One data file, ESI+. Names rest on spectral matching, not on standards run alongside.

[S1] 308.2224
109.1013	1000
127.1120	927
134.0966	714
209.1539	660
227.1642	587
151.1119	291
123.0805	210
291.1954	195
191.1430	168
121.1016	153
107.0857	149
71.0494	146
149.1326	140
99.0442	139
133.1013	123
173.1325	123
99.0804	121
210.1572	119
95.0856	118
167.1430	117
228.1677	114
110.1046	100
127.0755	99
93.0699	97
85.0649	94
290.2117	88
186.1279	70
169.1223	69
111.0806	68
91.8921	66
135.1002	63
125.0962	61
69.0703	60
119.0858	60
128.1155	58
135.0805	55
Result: Ion formula C18H30NO3+; adduct and structure open. Confidence 0.99. Observed at 277 s.
Peak assignments: 69.0703 C5H9+ | 71.0494 C4H7O+ | 85.0649 C5H9O+ | 93.0699 C7H9+ | 95.0856 C7H11+ | 99.0442 C5H7O2+ | 99.0804 C6H11O+ | 107.0857 C8H11+ | 109.1013 C8H13+ | 111.0806 C7H11O+ | 119.0858 C9H11+ | 121.1016 C9H13+ | 123.0805 C8H11O+ | 125.0962 C8H13O+ | 127.0755 C7H11O2+ | 127.1120 C8H15O+ | 133.1013 C10H13+ | 134.0966 C9H12N+ | 135.0805 C9H11O+ | 149.1326 C11H17+ | 151.1119 C10H15O+ | 167.1430 C11H19O+ | 169.1223 C10H17O2+ | 173.1325 C13H17+ | 191.1430 C13H19O+ | 209.1539 C13H21O2+ (loss of C5H9NO) | 227.1642 C13H23O3+ (loss of C5H7N) | 290.2117 C18H28NO2+ (loss of H2O) | 291.1954 C18H27O3+ (loss of NH3)

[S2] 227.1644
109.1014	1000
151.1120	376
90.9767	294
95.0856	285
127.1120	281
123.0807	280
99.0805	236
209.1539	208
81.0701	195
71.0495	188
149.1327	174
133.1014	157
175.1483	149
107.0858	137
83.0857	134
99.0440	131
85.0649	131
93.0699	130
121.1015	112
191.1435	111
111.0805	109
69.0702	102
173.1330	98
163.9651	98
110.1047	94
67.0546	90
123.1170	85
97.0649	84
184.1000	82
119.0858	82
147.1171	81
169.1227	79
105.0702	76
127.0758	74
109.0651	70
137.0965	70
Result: Ion formula C13H23O3+; adduct and structure open. Confidence 1.00. Possibly an in-source product of S1. Observed at 277 s.
Peak assignments: 67.0546 C5H7+ | 69.0702 C5H9+ | 71.0495 C4H7O+ | 81.0701 C6H9+ | 83.0857 C6H11+ | 85.0649 C5H9O+ | 93.0699 C7H9+ | 95.0856 C7H11+ | 97.0649 C6H9O+ | 99.0440 C5H7O2+ | 99.0805 C6H11O+ | 105.0702 C8H9+ | 107.0858 C8H11+ | 109.0651 C7H9O+ | 109.1014 C8H13+ | 111.0805 C7H11O+ | 119.0858 C9H11+ | 121.1015 C9H13+ | 123.0807 C8H11O+ | 123.1170 C9H15+ | 127.0758 C7H11O2+ | 127.1120 C8H15O+ | 133.1014 C10H13+ (loss of C3H10O3) | 137.0965 C9H13O+ (loss of C4H10O2) | 147.1171 C11H15+ (loss of C2H8O3) | 149.1327 C11H17+ (loss of C2H6O3) | 151.1120 C10H15O+ (loss of C3H8O2) | 169.1227 C10H17O2+ (loss of C3H6O) | 173.1330 C13H17+ (loss of 3 H2O) | 191.1435 C13H19O+ (loss of 2 H2O) | 209.1539 C13H21O2+ (loss of H2O)

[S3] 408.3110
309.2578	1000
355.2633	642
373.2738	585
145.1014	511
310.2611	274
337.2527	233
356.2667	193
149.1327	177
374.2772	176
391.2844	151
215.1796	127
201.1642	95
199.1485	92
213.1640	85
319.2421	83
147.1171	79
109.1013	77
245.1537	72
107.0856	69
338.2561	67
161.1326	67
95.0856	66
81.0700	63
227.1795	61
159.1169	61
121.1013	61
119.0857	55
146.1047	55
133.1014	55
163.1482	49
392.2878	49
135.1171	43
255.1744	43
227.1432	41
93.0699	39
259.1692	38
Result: Tentative: 12-Ketolithocholic acid (C24H38O4, [M+NH4]+), C12CCC3C(CC(=O)C4(C)C(C(C)CCC(=O)O)CCC34)C1(C)CCC(O)C2, or a close isomer. Belongs to Lipids and lipid-like molecules / Steroids and steroid derivatives. Observed at 280 s.
Peak assignments: 81.0700 C6H9+ | 93.0699 C7H9+ | 95.0856 C7H11+ | 107.0856 C8H11+ | 109.1013 C8H13+ | 119.0857 C9H11+ | 121.1013 C9H13+ | 133.1014 C10H13+ | 135.1171 C10H15+ | 145.1014 C11H13+ | 147.1171 C11H15+ | 149.1327 C11H17+ | 159.1169 C12H15+ | 161.1326 C12H17+ | 163.1482 C12H19+ | 199.1485 C15H19+ | 201.1642 C15H21+ | 213.1640 C16H21+ | 215.1796 C16H23+ | 309.2578 C23H33+ (loss of CH9NO4) | 337.2527 C24H33O+ (loss of H9NO3) | 355.2633 C24H35O2+ (loss of 2 H2O + NH3) | 373.2738 C24H37O3+ (loss of H2O + NH3) | 391.2844 C24H39O4+ (loss of NH3)

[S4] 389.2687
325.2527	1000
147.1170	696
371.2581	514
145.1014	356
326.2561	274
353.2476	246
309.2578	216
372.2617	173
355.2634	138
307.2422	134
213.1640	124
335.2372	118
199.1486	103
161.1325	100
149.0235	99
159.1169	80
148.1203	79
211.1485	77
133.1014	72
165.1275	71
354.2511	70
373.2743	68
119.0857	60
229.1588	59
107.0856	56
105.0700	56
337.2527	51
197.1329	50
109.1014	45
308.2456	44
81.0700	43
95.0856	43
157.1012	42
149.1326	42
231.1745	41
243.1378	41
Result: Ion formula C24H37O4+; adduct and structure open. Likely class: Steroids and steroid derivatives. Confidence 1.00. Observed at 287 s.
Peak assignments: 81.0700 C6H9+ | 95.0856 C7H11+ | 105.0700 C8H9+ | 107.0856 C8H11+ | 109.1014 C8H13+ | 119.0857 C9H11+ | 133.1014 C10H13+ | 145.1014 C11H13+ | 147.1170 C11H15+ | 149.0235 C8H5O3+ | 149.1326 C11H17+ | 157.1012 C12H13+ | 159.1169 C12H15+ | 161.1325 C12H17+ | 165.1275 C11H17O+ | 197.1329 C15H17+ | 199.1486 C15H19+ | 211.1485 C16H19+ | 213.1640 C16H21+ | 229.1588 C16H21O+ | 231.1745 C16H23O+ | 243.1378 C16H19O2+ | 307.2422 C23H31+ (loss of CH6O4) | 309.2578 C23H33+ (loss of CH4O4) | 325.2527 C23H33O+ (loss of CH2O2 + H2O) | 335.2372 C24H31O+ (loss of 3 H2O) | 353.2476 C24H33O2+ (loss of 2 H2O) | 371.2581 C24H35O3+ (loss of H2O)

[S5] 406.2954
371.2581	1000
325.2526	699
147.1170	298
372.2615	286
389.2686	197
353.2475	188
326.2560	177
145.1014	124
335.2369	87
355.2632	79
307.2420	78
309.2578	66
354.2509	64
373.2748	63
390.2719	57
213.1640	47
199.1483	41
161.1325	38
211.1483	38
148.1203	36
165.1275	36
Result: Ion formula C24H40NO4+; adduct and structure open. Likely class: Steroids and steroid derivatives. Confidence 1.00. Observed at 288 s.
Peak assignments: 145.1014 C11H13+ | 147.1170 C11H15+ | 199.1483 C15H19+ | 213.1640 C16H21+ | 307.2420 C23H31+ (loss of CH9NO4) | 309.2578 C23H33+ (loss of CH7NO4) | 325.2526 C23H33O+ (loss of CH7NO3) | 335.2369 C24H31O+ (loss of H9NO3) | 353.2475 C24H33O2+ (loss of 2 H2O + NH3) | 371.2581 C24H35O3+ (loss of H2O + NH3) | 389.2686 C24H37O4+ (loss of NH3)

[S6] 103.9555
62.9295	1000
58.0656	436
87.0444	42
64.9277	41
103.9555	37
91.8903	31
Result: No confident match or formula. Observed at 284 s.

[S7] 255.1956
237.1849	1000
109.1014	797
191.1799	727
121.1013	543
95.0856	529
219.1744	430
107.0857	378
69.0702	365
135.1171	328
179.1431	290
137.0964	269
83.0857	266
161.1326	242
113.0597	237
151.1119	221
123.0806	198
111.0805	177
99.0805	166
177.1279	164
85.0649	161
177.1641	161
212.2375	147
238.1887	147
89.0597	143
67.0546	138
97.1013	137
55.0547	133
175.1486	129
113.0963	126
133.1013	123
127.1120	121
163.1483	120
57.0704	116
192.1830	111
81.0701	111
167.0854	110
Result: Ion formula C15H27O3+; adduct and structure open. Confidence 1.00. Observed at 275 s.
Peak assignments: 55.0547 C4H7+ | 57.0704 C4H9+ | 67.0546 C5H7+ | 69.0702 C5H9+ | 81.0701 C6H9+ | 83.0857 C6H11+ | 85.0649 C5H9O+ | 95.0856 C7H11+ | 97.1013 C7H13+ | 99.0805 C6H11O+ | 107.0857 C8H11+ | 109.1014 C8H13+ | 111.0805 C7H11O+ | 113.0597 C6H9O2+ | 113.0963 C7H13O+ | 121.1013 C9H13+ | 123.0806 C8H11O+ | 127.1120 C8H15O+ | 133.1013 C10H13+ | 135.1171 C10H15+ | 137.0964 C9H13O+ | 151.1119 C10H15O+ | 161.1326 C12H17+ (loss of C3H10O3) | 163.1483 C12H19+ (loss of C3H8O3) | 175.1486 C13H19+ (loss of C2H8O3) | 177.1279 C12H17O+ (loss of C3H10O2) | 177.1641 C13H21+ (loss of C2H6O3) | 179.1431 C12H19O+ (loss of C3H8O2) | 191.1799 C14H23+ (loss of CH2O2 + H2O) | 219.1744 C15H23O+ (loss of 2 H2O) | 237.1849 C15H25O2+ (loss of H2O)

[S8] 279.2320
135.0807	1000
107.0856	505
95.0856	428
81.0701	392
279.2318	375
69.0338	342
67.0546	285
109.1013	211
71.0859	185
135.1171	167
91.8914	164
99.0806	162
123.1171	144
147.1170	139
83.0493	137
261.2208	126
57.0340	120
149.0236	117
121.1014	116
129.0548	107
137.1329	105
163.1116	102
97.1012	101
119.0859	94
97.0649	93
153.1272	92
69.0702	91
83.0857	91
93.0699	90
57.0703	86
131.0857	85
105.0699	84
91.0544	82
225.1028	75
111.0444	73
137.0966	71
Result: Ion formula C18H31O2+; adduct and structure open. Confidence 1.00. Observed at 289 s.
Peak assignments: 57.0340 C3H5O+ | 57.0703 C4H9+ | 67.0546 C5H7+ | 69.0338 C4H5O+ | 69.0702 C5H9+ | 71.0859 C5H11+ | 81.0701 C6H9+ | 83.0493 C5H7O+ | 83.0857 C6H11+ | 91.0544 C7H7+ | 93.0699 C7H9+ | 95.0856 C7H11+ | 97.0649 C6H9O+ | 97.1012 C7H13+ | 99.0806 C6H11O+ | 105.0699 C8H9+ | 107.0856 C8H11+ | 109.1013 C8H13+ | 111.0444 C6H7O2+ | 119.0859 C9H11+ | 121.1014 C9H13+ | 123.1171 C9H15+ | 131.0857 C10H11+ | 135.0807 C9H11O+ | 135.1171 C10H15+ | 137.0966 C9H13O+ | 137.1329 C10H17+ | 147.1170 C11H15+ | 153.1272 C10H17O+ | 163.1116 C11H15O+ | 261.2208 C18H29O+ (loss of H2O) | 279.2318 C18H31O2+ (precursor)

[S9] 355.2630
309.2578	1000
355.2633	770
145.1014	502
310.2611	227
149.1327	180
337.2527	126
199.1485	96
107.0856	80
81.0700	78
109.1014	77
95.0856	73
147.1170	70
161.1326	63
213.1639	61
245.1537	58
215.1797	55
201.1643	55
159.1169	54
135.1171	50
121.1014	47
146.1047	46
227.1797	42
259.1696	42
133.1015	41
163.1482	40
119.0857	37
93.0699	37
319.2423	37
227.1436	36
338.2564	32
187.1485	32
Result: Ion formula C24H35O2+; adduct and structure open. Likely class: Steroids and steroid derivatives. Confidence 1.00. Observed at 282 s.
Peak assignments: 81.0700 C6H9+ | 95.0856 C7H11+ | 107.0856 C8H11+ | 109.1014 C8H13+ | 121.1014 C9H13+ | 133.1015 C10H13+ | 135.1171 C10H15+ | 145.1014 C11H13+ | 147.1170 C11H15+ | 149.1327 C11H17+ | 159.1169 C12H15+ | 161.1326 C12H17+ | 163.1482 C12H19+ | 199.1485 C15H19+ | 201.1643 C15H21+ | 213.1639 C16H21+ | 215.1797 C16H23+ | 227.1797 C17H23+ | 245.1537 C16H21O2+ | 259.1696 C17H23O2+ (loss of C7H12) | 309.2578 C23H33+ (loss of CH2O2) | 337.2527 C24H33O+ (loss of H2O) | 355.2633 C24H35O2+ (precursor)

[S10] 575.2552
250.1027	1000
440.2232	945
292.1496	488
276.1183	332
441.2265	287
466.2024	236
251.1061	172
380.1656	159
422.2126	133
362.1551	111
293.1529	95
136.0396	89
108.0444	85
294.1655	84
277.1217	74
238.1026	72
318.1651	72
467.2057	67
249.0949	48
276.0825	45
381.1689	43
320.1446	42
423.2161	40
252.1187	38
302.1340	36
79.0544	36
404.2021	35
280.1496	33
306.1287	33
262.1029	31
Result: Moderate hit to para-Hydroxyatorvastatin, OC(CC(=O)O)CC(O)CCn1c(-c2ccc(F)cc2)c(-c2ccccc2)c(C(=O)Nc2ccc(O)cc2)c1C(C)C; C33H35FN2O6 as [M+H]+. The formula is firmer than the structure. Ambiguous: ortho-Hydroxyatorvastatin (CC(C)c1c(C(=O)Nc2ccccc2O)c(-c2ccccc2)c(-c2ccc(F)cc2)n1CCC(O)CC(O)CC(=O)O) fits too. Observed at 283 s.
Peak assignments: 79.0544 C6H7+ | 108.0444 C6H6NO+ | 136.0396 C7H6NO2+ | 238.1026 C16H13FN+ | 250.1027 C17H13FN+ | 252.1187 C17H15FN+ | 262.1029 C18H13FN+ | 276.1183 C19H15FN+ | 280.1496 C19H19FN+ | 292.1496 C20H19FN+ | 294.1655 C20H21FN+ | 302.1340 C21H17FN+ | 318.1651 C22H21FN+

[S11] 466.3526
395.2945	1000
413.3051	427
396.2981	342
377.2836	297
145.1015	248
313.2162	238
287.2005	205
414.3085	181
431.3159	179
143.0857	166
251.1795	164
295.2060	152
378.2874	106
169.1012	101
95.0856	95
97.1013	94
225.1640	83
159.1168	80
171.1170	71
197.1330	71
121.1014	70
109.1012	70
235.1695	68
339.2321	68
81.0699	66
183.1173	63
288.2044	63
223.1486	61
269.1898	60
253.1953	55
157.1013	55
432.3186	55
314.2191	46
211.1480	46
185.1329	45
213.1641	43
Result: Likely formula C27H44O5 ([M+NH4]+, ion C27H48NO5+). Likely class: Steroids and steroid derivatives. Confidence 0.98. Observed at 285 s.
Chance of each structure for C27H44O5 [M+NH4]+: 3alpha,12alpha-Dihydroxy-7-oxo-5beta-cholestan-26-oic acid, CC(CCCC(C)C1CCC2C3C(=O)CC4CC(O)CCC4(C)C3CC(O)C12C)C(=O)O 15% | CC1(C)CCC(C(C)(O)C2CCC3(O)C4=CCC5CC(O)C(O)CC5(C)C4CCC23C)O1 4% | not listed 81%
Peak assignments: 81.0699 C6H9+ | 95.0856 C7H11+ | 97.1013 C7H13+ | 109.1012 C8H13+ | 121.1014 C9H13+ | 143.0857 C11H11+ | 145.1015 C11H13+ | 157.1013 C12H13+ | 159.1168 C12H15+ | 169.1012 C13H13+ | 171.1170 C13H15+ | 183.1173 C14H15+ | 185.1329 C14H17+ | 197.1330 C15H17+ | 211.1480 C16H19+ | 213.1641 C16H21+ | 223.1486 C17H19+ | 225.1640 C17H21+ | 235.1695 C15H23O2+ | 251.1795 C19H23+ | 253.1953 C19H25+ | 377.2836 C27H37O+ (loss of H11NO4) | 395.2945 C27H39O2+ (loss of H9NO3) | 413.3051 C27H41O3+ (loss of 2 H2O + NH3) | 431.3159 C27H43O4+ (loss of H2O + NH3)

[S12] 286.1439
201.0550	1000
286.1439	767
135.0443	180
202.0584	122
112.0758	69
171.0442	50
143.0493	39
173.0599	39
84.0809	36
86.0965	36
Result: Neutral formula C17H19NO3 ([M+H]+); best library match Piperine, SMILES O=C(C=CC=Cc1ccc2c(c1)OCO2)N1CCCCC1. A positional isomer or stereoisomer could give the same spectrum. Belongs to Alkaloids and derivatives. Observed at 279 s.
Peak assignments: 84.0809 C5H10N+ tetrahydropyridinium (piperidine type) | 86.0965 C5H12N+ (*N1CCCCC1) | 112.0758 C6H10NO+ (*C(=O)N1CCCCC1) | 135.0443 C8H7O2+ | 143.0493 C10H7O+ | 171.0442 C11H7O2+ | 173.0599 C11H9O2+ (*C=CC=Cc1ccc2c(c1)OCO2) | 201.0550 C12H9O3+ (*C(=O)C=CC=Cc1ccc2c(c1)OCO2) | 286.1439 C17H20NO3+ (precursor)

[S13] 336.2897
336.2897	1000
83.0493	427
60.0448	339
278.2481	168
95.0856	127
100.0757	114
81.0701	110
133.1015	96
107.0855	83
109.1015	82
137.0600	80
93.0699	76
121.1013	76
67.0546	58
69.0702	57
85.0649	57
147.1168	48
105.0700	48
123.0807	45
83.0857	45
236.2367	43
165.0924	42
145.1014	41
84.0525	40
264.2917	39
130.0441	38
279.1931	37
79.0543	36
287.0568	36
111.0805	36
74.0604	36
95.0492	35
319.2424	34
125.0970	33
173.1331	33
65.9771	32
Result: Ion formula C21H38NO2+; adduct and structure open. Confidence 0.99. Observed at 287 s.
Peak assignments: 60.0448 C2H6NO+ | 67.0546 C5H7+ | 69.0702 C5H9+ | 74.0604 C3H8NO+ | 79.0543 C6H7+ | 81.0701 C6H9+ | 83.0493 C5H7O+ | 83.0857 C6H11+ | 85.0649 C5H9O+ | 93.0699 C7H9+ | 95.0492 C6H7O+ | 95.0856 C7H11+ | 100.0757 C5H10NO+ | 105.0700 C8H9+ | 107.0855 C8H11+ | 109.1015 C8H13+ | 111.0805 C7H11O+ | 121.1013 C9H13+ | 123.0807 C8H11O+ | 125.0970 C8H13O+ | 133.1015 C10H13+ | 137.0600 C8H9O2+ | 145.1014 C11H13+ | 147.1168 C11H15+ | 173.1331 C13H17+ | 236.2367 C16H30N+ | 278.2481 C18H32NO+ (loss of C3H6O) | 336.2897 C21H38NO2+ (precursor)

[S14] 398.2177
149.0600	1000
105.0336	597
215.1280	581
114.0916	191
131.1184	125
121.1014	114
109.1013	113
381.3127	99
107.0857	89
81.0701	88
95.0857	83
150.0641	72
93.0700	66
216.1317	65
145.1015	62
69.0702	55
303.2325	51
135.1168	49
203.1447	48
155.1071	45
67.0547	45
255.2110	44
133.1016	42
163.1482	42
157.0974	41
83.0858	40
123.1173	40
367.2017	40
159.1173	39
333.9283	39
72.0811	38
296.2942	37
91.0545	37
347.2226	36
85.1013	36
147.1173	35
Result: Likely formula C20H28O7 ([M+NH4]+, ion C20H32NO7+). Likely class: Benzene and substituted derivatives. Confidence 0.91. Observed at 281 s.
Chance of each structure for C20H28O7 [M+NH4]+: O=C(O)CCCCCCCC(=O)OCCOCCOC(=O)c1ccccc1 (in silico) 12% | C#CCOCCOCCOCCOCCOCCOC(=O)c1ccccc1 4% | not listed 84%
Peak assignments: 67.0547 C5H7+ | 69.0702 C5H9+ | 81.0701 C6H9+ | 83.0858 C6H11+ | 93.0700 C7H9+ | 95.0857 C7H11+ | 105.0336 C7H5O+ | 107.0857 C8H11+ | 109.1013 C8H13+ | 121.1014 C9H13+ | 123.1173 C9H15+ | 133.1016 C10H13+ | 135.1168 C10H15+ | 145.1015 C11H13+ | 149.0600 C9H9O2+ | 155.1071 C9H15O2+ | 163.1482 C12H19+ | 215.1280 C11H19O4+ | 255.2110 C19H27+

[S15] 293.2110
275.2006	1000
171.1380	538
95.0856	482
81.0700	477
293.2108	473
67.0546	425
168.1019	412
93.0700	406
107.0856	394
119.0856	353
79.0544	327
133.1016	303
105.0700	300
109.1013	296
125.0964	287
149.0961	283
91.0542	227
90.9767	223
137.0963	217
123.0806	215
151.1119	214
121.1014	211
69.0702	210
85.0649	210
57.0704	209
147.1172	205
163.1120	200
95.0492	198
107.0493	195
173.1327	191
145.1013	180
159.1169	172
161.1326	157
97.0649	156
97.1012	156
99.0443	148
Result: Ion formula C18H29O3+; adduct and structure open. Confidence 0.99. Observed at 272 s.
Peak assignments: 57.0704 C4H9+ | 67.0546 C5H7+ | 69.0702 C5H9+ | 79.0544 C6H7+ | 81.0700 C6H9+ | 85.0649 C5H9O+ | 91.0542 C7H7+ | 93.0700 C7H9+ | 95.0492 C6H7O+ | 95.0856 C7H11+ | 97.0649 C6H9O+ | 97.1012 C7H13+ | 99.0443 C5H7O2+ | 105.0700 C8H9+ | 107.0493 C7H7O+ | 107.0856 C8H11+ | 109.1013 C8H13+ | 119.0856 C9H11+ | 121.1014 C9H13+ | 123.0806 C8H11O+ | 125.0964 C8H13O+ | 133.1016 C10H13+ | 137.0963 C9H13O+ | 145.1013 C11H13+ | 147.1172 C11H15+ | 149.0961 C10H13O+ | 151.1119 C10H15O+ | 159.1169 C12H15+ | 161.1326 C12H17+ | 163.1120 C11H15O+ | 171.1380 C10H19O2+ | 173.1327 C13H17+ | 275.2006 C18H27O2+ (loss of H2O) | 293.2108 C18H29O3+ (precursor)

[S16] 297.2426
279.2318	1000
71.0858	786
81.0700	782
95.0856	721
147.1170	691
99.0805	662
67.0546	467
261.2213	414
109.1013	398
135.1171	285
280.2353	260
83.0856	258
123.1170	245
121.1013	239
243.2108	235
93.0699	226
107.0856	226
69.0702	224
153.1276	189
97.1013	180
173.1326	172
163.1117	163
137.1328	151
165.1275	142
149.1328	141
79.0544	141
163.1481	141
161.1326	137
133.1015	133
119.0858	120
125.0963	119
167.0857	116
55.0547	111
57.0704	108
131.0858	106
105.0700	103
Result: Ion formula C18H33O3+; adduct and structure open. Confidence 1.00. Observed at 288 s.
Peak assignments: 55.0547 C4H7+ | 57.0704 C4H9+ | 67.0546 C5H7+ | 69.0702 C5H9+ | 71.0858 C5H11+ | 79.0544 C6H7+ | 81.0700 C6H9+ | 83.0856 C6H11+ | 93.0699 C7H9+ | 95.0856 C7H11+ | 97.1013 C7H13+ | 99.0805 C6H11O+ | 105.0700 C8H9+ | 107.0856 C8H11+ | 109.1013 C8H13+ | 119.0858 C9H11+ | 121.1013 C9H13+ | 123.1170 C9H15+ | 125.0963 C8H13O+ | 131.0858 C10H11+ | 133.1015 C10H13+ | 135.1171 C10H15+ | 137.1328 C10H17+ | 147.1170 C11H15+ | 149.1328 C11H17+ | 153.1276 C10H17O+ | 161.1326 C12H17+ | 163.1117 C11H15O+ | 163.1481 C12H19+ | 165.1275 C11H17O+ | 243.2108 C18H27+ (loss of 3 H2O) | 261.2213 C18H29O+ (loss of 2 H2O) | 279.2318 C18H31O2+ (loss of H2O)

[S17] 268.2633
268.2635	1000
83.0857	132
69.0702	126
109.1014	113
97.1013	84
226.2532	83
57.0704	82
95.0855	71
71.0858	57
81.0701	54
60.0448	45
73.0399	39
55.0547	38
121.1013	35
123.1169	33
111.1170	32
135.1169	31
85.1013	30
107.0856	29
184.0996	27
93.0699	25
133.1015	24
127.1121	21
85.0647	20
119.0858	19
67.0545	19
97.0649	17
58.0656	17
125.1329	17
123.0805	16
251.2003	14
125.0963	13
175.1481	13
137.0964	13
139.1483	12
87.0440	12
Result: Tentative composition C17H34NO+. Confidence 0.81. Observed at 286 s.
Peak assignments: 55.0547 C4H7+ | 57.0704 C4H9+ | 58.0656 C3H8N+ | 60.0448 C2H6NO+ | 67.0545 C5H7+ | 69.0702 C5H9+ | 71.0858 C5H11+ | 81.0701 C6H9+ | 83.0857 C6H11+ | 85.0647 C5H9O+ | 85.1013 C6H13+ | 93.0699 C7H9+ | 95.0855 C7H11+ | 97.0649 C6H9O+ | 97.1013 C7H13+ | 107.0856 C8H11+ | 109.1014 C8H13+ | 111.1170 C8H15+ | 119.0858 C9H11+ | 121.1013 C9H13+ | 123.0805 C8H11O+ | 123.1169 C9H15+ | 125.0963 C8H13O+ | 125.1329 C9H17+ | 127.1121 C8H15O+ | 133.1015 C10H13+ | 135.1169 C10H15+ | 137.0964 C9H13O+ | 139.1483 C10H19+ | 226.2532 C15H32N+ (loss of C2H2O) | 268.2635 C17H34NO+ (precursor)

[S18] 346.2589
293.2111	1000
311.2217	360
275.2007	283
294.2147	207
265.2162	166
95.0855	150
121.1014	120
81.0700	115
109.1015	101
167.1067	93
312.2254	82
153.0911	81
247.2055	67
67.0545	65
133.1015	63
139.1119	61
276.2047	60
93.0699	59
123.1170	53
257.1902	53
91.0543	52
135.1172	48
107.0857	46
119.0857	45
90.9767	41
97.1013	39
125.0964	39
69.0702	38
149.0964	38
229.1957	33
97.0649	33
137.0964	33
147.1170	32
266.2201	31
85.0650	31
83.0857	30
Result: Likely formula C18H32O5 ([M+NH4]+, ion C18H36NO5+). Likely class: Fatty Acyls. Confidence 1.00. Observed at 272 s.
Peak assignments: 67.0545 C5H7+ | 81.0700 C6H9+ | 91.0543 C7H7+ | 93.0699 C7H9+ | 95.0855 C7H11+ | 107.0857 C8H11+ | 109.1015 C8H13+ | 119.0857 C9H11+ | 121.1014 C9H13+ | 123.1170 C9H15+ | 133.1015 C10H13+ | 135.1172 C10H15+ | 139.1119 C9H15O+ | 153.0911 C9H13O2+ | 167.1067 C10H15O2+ | 247.2055 C17H27O+ (loss of CH9NO4) | 257.1902 C18H25O+ (loss of H11NO4) | 265.2162 C17H29O2+ (loss of CH7NO3) | 275.2007 C18H27O2+ (loss of H9NO3) | 293.2111 C18H29O3+ (loss of 2 H2O + NH3) | 311.2217 C18H31O4+ (loss of H2O + NH3)

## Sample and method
Source: Homo sapiens
Instrument: Q Exactive
Study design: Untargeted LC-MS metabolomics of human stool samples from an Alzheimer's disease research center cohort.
Material: stool
Dataset: U19 Stanford ADRC Samples
Accession: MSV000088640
